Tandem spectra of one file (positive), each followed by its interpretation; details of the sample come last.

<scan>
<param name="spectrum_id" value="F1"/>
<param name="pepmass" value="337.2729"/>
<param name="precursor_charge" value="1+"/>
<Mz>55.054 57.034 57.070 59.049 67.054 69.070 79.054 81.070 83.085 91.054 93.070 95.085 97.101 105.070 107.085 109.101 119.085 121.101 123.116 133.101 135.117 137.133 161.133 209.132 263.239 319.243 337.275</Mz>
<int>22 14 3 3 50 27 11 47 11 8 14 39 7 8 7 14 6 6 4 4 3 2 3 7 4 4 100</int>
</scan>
Ion formula C21H37O3+; adduct and structure open. Confidence 1.00. Retention 4.3 min.
Annotated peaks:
  337.275: C21H37O3+ precursor
  161.133: C12H17+
  137.133: C10H17+
  135.117: C10H15+
  133.101: C10H13+
  123.116: C9H15+
  121.101: C9H13+
  119.085: C9H11+
  109.101: C8H13+
  107.085: C8H11+
  105.070: C8H9+
  97.101: C7H13+
  95.085: C7H11+
  93.070: C7H9+
  91.054: C7H7+
  83.085: C6H11+
  81.070: C6H9+
  79.054: C6H7+
  69.070: C5H9+
  67.054: C5H7+
  59.049: C3H7O+
  57.070: C4H9+
  57.034: C3H5O+
  55.054: C4H7+

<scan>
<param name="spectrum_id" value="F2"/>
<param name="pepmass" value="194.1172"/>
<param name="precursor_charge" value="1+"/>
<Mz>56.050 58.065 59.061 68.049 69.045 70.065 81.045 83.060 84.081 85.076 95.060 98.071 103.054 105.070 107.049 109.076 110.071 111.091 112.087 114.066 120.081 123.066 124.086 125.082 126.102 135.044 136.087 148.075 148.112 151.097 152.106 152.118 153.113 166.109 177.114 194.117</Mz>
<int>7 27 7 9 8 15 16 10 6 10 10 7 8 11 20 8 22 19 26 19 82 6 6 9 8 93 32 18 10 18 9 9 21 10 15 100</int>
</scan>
Ion formula C11H16NO2+; adduct and structure open. Confidence 0.91. Retention 4.3 min.
Annotated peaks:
  194.117: C11H16NO2+ precursor
  152.106: C9H14NO+
  148.112: C10H14N+
  148.075: C9H10NO+
  135.044: C8H7O2+
  120.081: C8H10N+
  107.049: C7H7O+
  105.070: C8H9+
  103.054: C8H7+
  84.081: C5H10N+
  70.065: C4H8N+
  68.049: C4H6N+
  58.065: C3H8N+
  56.050: C3H6N+

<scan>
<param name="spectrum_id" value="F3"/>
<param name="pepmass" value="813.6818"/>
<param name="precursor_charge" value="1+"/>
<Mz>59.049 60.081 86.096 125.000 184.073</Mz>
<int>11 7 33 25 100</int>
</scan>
sphingomyelin; SM 42:2;O2; C47H93N2O6P; [M+H]+. Sum composition; the individual chains are not resolved. Retention 4.3 min.
Annotated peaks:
  184.073: C5H15NO4P+
  125.000: C2H6O4P+
  86.096: C5H12N+
  60.081: C3H10N+
  59.049: C3H7O+

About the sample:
Organism: Mus musculus
Acquired on: Q Exactive
Material: small intestine contents
Treatment: uninfected control
Time: 12 days post infection
Method: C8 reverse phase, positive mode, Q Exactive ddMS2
Data set: Mice GIMap Small-Intestine Positive
Repository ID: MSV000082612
